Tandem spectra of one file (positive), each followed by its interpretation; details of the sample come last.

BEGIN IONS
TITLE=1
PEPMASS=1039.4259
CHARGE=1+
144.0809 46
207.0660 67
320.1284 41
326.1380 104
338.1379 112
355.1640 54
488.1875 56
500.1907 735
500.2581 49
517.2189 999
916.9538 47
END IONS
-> No confident match or formula. RT 4.3 min.

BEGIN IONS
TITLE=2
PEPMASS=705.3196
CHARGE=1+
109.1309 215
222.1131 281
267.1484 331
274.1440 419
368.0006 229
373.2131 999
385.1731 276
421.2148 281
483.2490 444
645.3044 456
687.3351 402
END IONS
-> Not annotated. RT 4.3 min.

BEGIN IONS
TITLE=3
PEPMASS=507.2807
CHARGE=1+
87.0446 54 C4H7O2+
95.0860 69 C7H11+
97.0289 76 C5H5O2+
99.0808 74 C6H11O+
107.0859 59 C8H11+
115.0391 142 C5H7O3+
121.1016 92 C9H13+
133.0497 169 C5H9O4+
177.1637 999 C13H21+
195.1742 244 C13H23O+
213.1848 401 C13H25O2+
END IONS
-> Ion formula C24H43O11+; adduct and structure open. (p = 1.00). RT 4.5 min.

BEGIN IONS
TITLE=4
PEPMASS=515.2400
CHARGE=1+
144.0811 65 C10H10N+
170.0963 70 C12H12N+
321.1598 178 C20H21N2O2+ (loss of C7H14O6)
335.1442 42
353.1872 999 C21H25N2O3+ (loss of C6H10O5)
515.2389 781 precursor
END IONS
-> Ion C27H35N2O8+, likely [M+H]+ of C27H34N2O8; structure open. (p = 0.92). RT 4.7 min.
Ranked candidates for C27H34N2O8 [M+H]+: 0.12 COC(=O)C1=COC(C)C2CN3CCc4c(n(C5OC(CO)C(O)C(O)C5O)c5ccccc45)C3CC12 (in silico) | 0.04 C=CC1CN2CCc3c([nH]c4ccccc34)C2CC1C(=COC1OC(CO)C(O)C(O)C1O)C(=O)OC (in silico) | 0.84 something else

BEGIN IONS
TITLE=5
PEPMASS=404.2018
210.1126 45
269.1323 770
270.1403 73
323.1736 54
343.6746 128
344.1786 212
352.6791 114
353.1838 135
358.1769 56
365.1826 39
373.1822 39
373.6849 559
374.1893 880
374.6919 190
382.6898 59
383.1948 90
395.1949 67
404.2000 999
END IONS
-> Unknown. RT 4.7 min.

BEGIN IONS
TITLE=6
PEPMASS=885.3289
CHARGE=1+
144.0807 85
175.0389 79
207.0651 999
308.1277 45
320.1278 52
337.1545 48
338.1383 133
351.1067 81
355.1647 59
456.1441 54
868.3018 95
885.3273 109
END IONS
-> Unassigned. RT 4.8 min.

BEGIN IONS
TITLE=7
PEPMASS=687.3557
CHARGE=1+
92.9560 56
125.1491 54
185.8325 62
228.1013 60 C14H14NO2+
233.7699 57
309.2793 78
349.1913 307 C22H25N2O2+
381.3254 56
457.2436 59 C24H33N4O5+
547.2599 91 C35H35N2O4+ (loss of C7H12N2O)
564.2870 528 C35H38N3O4+ (loss of C7H9NO)
580.2855 76 C40H38NO3+ (loss of C2H9N3O2)
655.3295 78 C41H43N4O4+ (loss of CH4O)
687.3546 999 precursor
END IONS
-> Ion C42H47N4O5+, likely [M+H]+ of C42H46N4O5; structure open. (p = 0.93). RT 4.9 min.

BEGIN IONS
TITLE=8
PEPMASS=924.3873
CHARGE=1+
109.0287 150 C6H5O2+
127.0392 184 C6H7O3+
137.0961 257 C9H13O+
155.1066 67 C9H15O2+
165.0910 999 C10H13O2+
167.0702 95 C9H11O3+
173.0597 61 C11H9O2+
183.1018 76 C10H15O3+
201.1119 149 C10H17O4+
205.0860 351 C12H13O3+
217.0856 75 C13H13O3+
235.0965 84 C13H15O4+
265.1072 123 C14H17O5+
309.1331 185 C16H21O6+
327.1438 326 C16H23O7+
383.1463 81
453.1751 167 C22H29O10+
471.1860 150 C22H31O11+
END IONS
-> Ion C44H62NO20+, likely [M+NH4]+ of C44H58O20; structure open. (p = 0.94). RT 5.0 min.

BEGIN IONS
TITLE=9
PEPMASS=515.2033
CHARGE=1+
85.0290 30 C4H5O2+
144.0808 395 C10H10N+
156.0807 77 C11H10N+
158.0966 24 C11H12N+
160.0757 50 C10H10NO+
174.0550 32 C10H8NO2+
192.0654 70 C10H10NO3+
210.0761 181 C10H12NO4+
228.1014 28 C14H14NO2+
265.1334 74 C17H17N2O+
283.1071 26 C16H15N2O3+
309.1603 108 C19H21N2O2+
310.1075 23 C18H16NO4+
317.1279 36 C20H17N2O2+ (loss of C6H14O7)
335.1388 374 C20H19N2O3+ (loss of C6H12O6)
353.1492 501 C20H21N2O4+ (loss of C6H10O5)
372.1279 33 C16H22NO9+ (loss of C10H9N)
515.2024 999 precursor
END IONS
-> Ion C26H31N2O9+, likely [M+H]+ of C26H30N2O9; structure open. (p = 0.99). RT 5.0 min.

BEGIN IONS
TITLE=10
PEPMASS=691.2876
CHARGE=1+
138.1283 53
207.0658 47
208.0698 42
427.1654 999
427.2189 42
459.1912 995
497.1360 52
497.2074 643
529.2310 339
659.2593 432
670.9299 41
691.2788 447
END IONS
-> Not annotated. RT 5.0 min.

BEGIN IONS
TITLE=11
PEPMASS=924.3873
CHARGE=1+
81.0341 84 C5H5O+
109.0287 150 C6H5O2+
109.1021 62 C8H13+
127.0391 80 C6H7O3+
137.0962 193 C9H13O+
155.1069 59 C9H15O2+
165.0910 999 C10H13O2+
167.0705 91 C9H11O3+
201.1124 164 C10H17O4+
205.0858 391 C12H13O3+
235.0955 98 C13H15O4+
265.1071 156 C14H17O5+
291.1226 74 C16H19O5+
309.1332 195 C16H21O6+
327.1443 315 C16H23O7+
383.1495 104 C22H23O6+
453.1763 153 C22H29O10+
471.1855 129 C22H31O11+
END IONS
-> Ion C44H62NO20+, likely [M+NH4]+ of C44H58O20; structure open. (p = 0.94). RT 5.0 min.

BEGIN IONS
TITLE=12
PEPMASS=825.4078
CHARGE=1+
122.0966 51 C8H12N+
210.0839 29
267.1492 109 C17H19N2O+
279.1497 35 C18H19N2O+
369.1817 137 C21H25N2O4+
379.2045 36
397.2107 58
455.2196 160 C25H31N2O6+
483.2094 32
538.2692 132 C33H36N3O4+
556.2806 395 C33H38N3O5+
655.6452 29
663.3533 333
747.3750 46 C44H51N4O7+ (loss of C2H6O3)
764.4598 29
765.3823 120
807.3947 65 C46H55N4O9+ (loss of H2O)
825.4069 999 precursor
END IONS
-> Ion C46H57N4O10+, likely [M+H]+ of C46H56N4O10; structure open. (p = 0.97). RT 5.0 min.
Ranked candidates for C46H56N4O10 [M+H]+: 0.12 CCC12C[N+]3([O-])CCc4c([nH]c5ccccc45)C(C(=O)OC)(c4cc5c(cc4OC)N(C)C4C(O)(C(=O)OC)C(OC(C)=O)C6(CC)C=CCN7CCC54C76)CC(C3)C1O2 | 0.09 CCC12C=CCN3CCC4(c5cc(C6(C(=O)OC)CC7CN(CCc8c6[nH]c6ccccc86)C(O)C6(CC)OC76)c(OC)cc5N(C)C4C(O)(C(=O)OC)C1OC(C)=O)C32 | 0.05 CCC12C=CCN3CCC4(c5cc(C6(C(=O)OC)CC7CN8CCC9(C6=Nc6ccccc69)C7C(O)(C(C)O)C8)c(OC)cc5N(C)C4C(O)(C(=O)OC)C1OC(C)=O)C32 (in silico) | 0.03 CCC12C=CCN3CCC4(c5cc(C6(C(=O)OC)CC7CN8CCC9(C6=Nc6ccccc69)C7C(O)(CCO)C8)c(OC)cc5N(C)C4C(O)(C(=O)OC)C1OC(C)=O)C32 (in silico) | 0.71 something else

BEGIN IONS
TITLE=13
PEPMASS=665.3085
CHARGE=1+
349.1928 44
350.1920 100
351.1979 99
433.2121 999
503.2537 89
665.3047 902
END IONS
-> No confident match or formula. RT 5.1 min.

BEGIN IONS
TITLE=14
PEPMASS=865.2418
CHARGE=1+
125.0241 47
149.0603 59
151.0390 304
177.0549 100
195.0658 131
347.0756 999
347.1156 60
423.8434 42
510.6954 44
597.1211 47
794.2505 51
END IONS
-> Unknown. RT 5.1 min.

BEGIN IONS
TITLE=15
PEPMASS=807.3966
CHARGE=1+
228.1018 126 C14H14NO2+
469.2332 999 C26H33N2O6+
684.3275 208 C39H46N3O8+ (loss of C7H9NO)
807.3955 216 precursor
END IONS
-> Ion C46H55N4O9+, likely [M+H]+ of C46H54N4O9; structure open. (p = 0.94). RT 5.2 min.
Ranked candidates for C46H54N4O9 [M+H]+: 0.27 CCC1=CC2CC(C(=O)OC)(c3cc4c(cc3OC)N(C)C3C(O)(C(=O)OC)C(OC(C)=O)C5(CC)C=CCN6CCC43C65)c3[nH]c4ccccc4c3CCN(C1)C2=O | 0.09 CCC12CN3CCc4c5n(c6ccccc46)C(C(=O)OC)(c4cc6c(cc4OC)N(C)C4C(O)(C(=O)OC)C(OC(C)=O)C7(CC)C=CCN8CCC64C87)CC(C53)C1O2 | 0.64 something else

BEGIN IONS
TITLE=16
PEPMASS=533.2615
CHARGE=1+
69.0341 57 C4H5O+
85.0290 655 C4H5O2+
91.0397 45 C3H7O3+
97.0289 178 C5H5O2+
109.0289 44 C6H5O2+
127.0391 249 C6H7O3+
135.0805 130 C9H11O+
145.0495 470 C6H9O4+
163.0601 46 C6H11O5+
165.1274 210 C11H17O+
175.1481 60 C13H19+
189.0761 46 C8H13O5+
191.1431 999 C13H19O+
193.1588 145 C13H21O+
207.1377 53 C13H19O2+
209.1537 120 C13H21O2+
371.2058 75 C19H31O7+ (loss of C6H10O5)
533.2608 261 precursor
END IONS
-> Ion formula C25H41O12+; adduct and structure open. (p = 0.98). RT 5.3 min.

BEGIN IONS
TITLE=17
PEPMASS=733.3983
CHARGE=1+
169.0760 109 C11H9N2+
170.0966 44 C12H12N+
185.1076 53 C12H13N2+
251.1543 52 C17H19N2+
277.1701 129 C19H21N2+
296.2004 34 C20H26NO+
464.2693 79 C31H34N3O+
469.2334 639 C26H33N2O6+
483.2498 127 C27H35N2O6+
565.3271 68 C33H45N2O6+ (loss of C11H8N2)
626.3219 93 C37H44N3O6+ (loss of C7H9N)
673.3757 91 C42H49N4O4+ (loss of C2H4O2)
733.3956 999 precursor
END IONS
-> Ion C44H53N4O6+, likely [M+H]+ of C44H52N4O6; structure open. (p = 0.93). RT 5.3 min.

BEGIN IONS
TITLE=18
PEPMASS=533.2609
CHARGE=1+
69.0342 70 C4H5O+
85.0290 592 C4H5O2+
91.0395 48 C3H7O3+
97.0289 167 C5H5O2+
109.0287 43 C6H5O2+
123.0807 43 C8H11O+
127.0391 299 C6H7O3+
135.0805 138 C9H11O+
145.0495 501 C6H9O4+
163.0600 59 C6H11O5+
165.1274 222 C11H17O+
175.1484 48 C13H19+
191.1430 999 C13H19O+
193.1588 147 C13H21O+
209.1535 158 C13H21O2+
371.2065 96 C19H31O7+ (loss of C6H10O5)
533.2593 273 precursor
END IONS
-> Ion formula C25H41O12+; adduct and structure open. (p = 0.98). RT 5.3 min.

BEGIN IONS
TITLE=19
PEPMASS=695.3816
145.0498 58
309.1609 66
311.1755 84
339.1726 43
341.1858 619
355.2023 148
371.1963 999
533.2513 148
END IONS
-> No annotation. RT 5.4 min.

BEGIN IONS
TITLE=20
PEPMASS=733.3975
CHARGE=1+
169.0763 82 C11H9N2+
170.0965 28 C12H12N+
185.1076 50 C12H13N2+
241.3007 28
251.1543 105 C17H19N2+
277.1706 130 C19H21N2+
289.3042 31
296.2019 30 C20H26NO+
321.1973 35 C21H25N2O+
347.9819 33
439.8535 30
464.2716 69
469.2334 657 C26H33N2O6+
483.2505 69 C27H35N2O6+
565.3281 48 C33H45N2O6+ (loss of C11H8N2)
626.3268 94 C42H44NO4+ (loss of C2H9N3O2)
673.3734 68 C42H49N4O4+ (loss of C2H4O2)
733.3959 999 precursor
END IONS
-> Ion C44H53N4O6+, likely [M+H]+ of C44H52N4O6; structure open. (p = 0.94). RT 5.4 min.

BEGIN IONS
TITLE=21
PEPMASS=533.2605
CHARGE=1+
69.0342 56 C4H5O+
85.0290 439 C4H5O2+
97.0289 133 C5H5O2+
127.0391 230 C6H7O3+
135.0804 97 C9H11O+
145.0496 375 C6H9O4+
165.1275 199 C11H17O+
191.1431 999 C13H19O+
193.1591 148 C13H21O+
209.1539 142 C13H21O2+
353.1905 55
371.2053 90 C19H31O7+ (loss of C6H10O5)
533.2589 271 precursor
END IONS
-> Ion formula C25H41O12+; adduct and structure open. (p = 0.98). RT 5.4 min.

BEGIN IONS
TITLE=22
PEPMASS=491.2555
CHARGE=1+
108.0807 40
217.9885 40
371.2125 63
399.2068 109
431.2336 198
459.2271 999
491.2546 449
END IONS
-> Not annotated. RT 5.4 min.

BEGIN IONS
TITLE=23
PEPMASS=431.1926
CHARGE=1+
95.0496 88 C6H7O+
107.0495 324 C7H7O+
109.0287 103 C6H5O2+
123.0443 69 C7H7O2+
125.0232 78 C6H5O3+
149.0598 135 C9H9O2+
151.0390 999 C8H7O3+
153.0546 98 C8H9O3+
177.0546 755 C10H9O3+
195.0651 904 C10H11O4+
207.1016 289 C12H15O3+
251.1277 206 C14H19O4+ (loss of C6H12O6)
END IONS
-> Ion C20H31O10+, likely [M+H]+ of C20H30O10; structure open. (p = 0.96). RT 5.4 min.
Ranked candidates: 0.48 C=CC1C(OC2OC(CO)C(O)C(O)C2O)OC=C(C(=O)OCCCC)C1CC=O as [M+H]+ | 0.13 C=CC1C(OC2OC(CO)C(O)C(O)C2O)OC=C2C(=O)OC(OCCCC)CC21 as [M+H]+ | 0.08 C=CC1C(OC2OC(CO)C(O)C(O)C2O)OC=C(C(=O)OCCCC)C1CC(O)O as [M+H-H2O]+ | 0.31 something else

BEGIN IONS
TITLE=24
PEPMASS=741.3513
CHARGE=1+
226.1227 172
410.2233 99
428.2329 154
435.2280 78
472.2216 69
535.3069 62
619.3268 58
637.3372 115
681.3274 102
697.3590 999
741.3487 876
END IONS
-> Unassigned. RT 5.4 min.

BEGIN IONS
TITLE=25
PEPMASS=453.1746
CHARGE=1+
173.0212 35 C8H6NaO3+
185.0422 38 C6H10NaO5+
191.0322 63 C8H8NaO4+
217.0467 40 C10H10NaO4+
221.0783 525 C10H14NaO4+
247.1300 47 C13H20NaO3+
255.0838 52 C10H16NaO6+ (loss of C10H14O4)
261.1343 82 C12H21O6+ (loss of C8H9NaO4)
273.1097 31 C14H18NaO4+ (loss of C6H12O6)
291.1201 305 C14H20NaO5+ (loss of C6H10O5)
335.1774 63
344.1801 62
349.1728 38
365.1856 216
365.6856 45
374.1910 39
395.1956 150
453.1731 999 precursor
END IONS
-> Ion C20H30NaO10+, likely [M+Na]+ of C20H30O10; structure open. (p = 0.98). RT 5.4 min.

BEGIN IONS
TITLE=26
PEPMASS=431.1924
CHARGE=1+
95.0496 117 C6H7O+
107.0495 322 C7H7O+
109.0287 160 C6H5O2+
121.0650 47 C8H9O+
123.0442 79 C7H7O2+
125.0235 107 C6H5O3+
125.0598 48 C7H9O2+
149.0597 185 C9H9O2+
151.0390 999 C8H7O3+
153.0545 109 C8H9O3+
177.0546 711 C10H9O3+
195.0652 740 C10H11O4+
207.1015 274 C12H15O3+
251.1277 140 C14H19O4+ (loss of C6H12O6)
END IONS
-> Ion C20H31O10+, likely [M+H]+ of C20H30O10; structure open. (p = 0.96). RT 5.4 min.
Ranked candidates: 0.48 C=CC1C(OC2OC(CO)C(O)C(O)C2O)OC=C(C(=O)OCCCC)C1CC=O as [M+H]+ | 0.13 C=CC1C(OC2OC(CO)C(O)C(O)C2O)OC=C2C(=O)OC(OCCCC)CC21 as [M+H]+ | 0.08 C=CC1C(OC2OC(CO)C(O)C(O)C2O)OC=C(C(=O)OCCCC)C1CC(O)O as [M+H-H2O]+ | 0.31 something else

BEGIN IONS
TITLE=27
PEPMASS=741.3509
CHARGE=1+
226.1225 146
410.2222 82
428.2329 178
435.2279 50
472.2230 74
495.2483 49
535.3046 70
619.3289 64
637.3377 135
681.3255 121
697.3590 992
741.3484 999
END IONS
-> No annotation. RT 5.4 min.

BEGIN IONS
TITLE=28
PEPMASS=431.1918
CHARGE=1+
95.0498 130 C6H7O+
107.0493 366 C7H7O+
109.0288 144 C6H5O2+
123.0441 111 C7H7O2+
125.0237 116 C6H5O3+
125.0606 61 C7H9O2+
149.0600 200 C9H9O2+
151.0390 999 C8H7O3+
153.0546 134 C8H9O3+
167.0706 42 C9H11O3+
177.0548 832 C10H9O3+
195.0651 859 C10H11O4+
207.1016 259 C12H15O3+
251.1278 129 C14H19O4+ (loss of C6H12O6)
END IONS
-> Ion C20H31O10+, likely [M+H]+ of C20H30O10; structure open. (p = 0.96). RT 5.5 min.
Ranked candidates: 0.48 C=CC1C(OC2OC(CO)C(O)C(O)C2O)OC=C(C(=O)OCCCC)C1CC=O as [M+H]+ | 0.13 C=CC1C(OC2OC(CO)C(O)C(O)C2O)OC=C2C(=O)OC(OCCCC)CC21 as [M+H]+ | 0.08 C=CC1C(OC2OC(CO)C(O)C(O)C2O)OC=C(C(=O)OCCCC)C1CC(O)O as [M+H-H2O]+ | 0.31 something else

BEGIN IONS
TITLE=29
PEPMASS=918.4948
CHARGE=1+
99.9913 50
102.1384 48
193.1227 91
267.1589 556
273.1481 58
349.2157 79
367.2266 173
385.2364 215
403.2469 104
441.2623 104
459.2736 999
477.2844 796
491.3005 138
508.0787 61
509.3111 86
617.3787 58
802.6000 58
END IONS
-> Not annotated. RT 5.5 min.

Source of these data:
Organism or sample type: Catharanthus
Instrument: Orbitrap Fusion
Study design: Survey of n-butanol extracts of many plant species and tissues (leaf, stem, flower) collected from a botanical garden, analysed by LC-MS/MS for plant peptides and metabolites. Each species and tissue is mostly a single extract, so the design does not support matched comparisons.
Material: leaf
Setting: botanical garden, adult live plants
Dataset: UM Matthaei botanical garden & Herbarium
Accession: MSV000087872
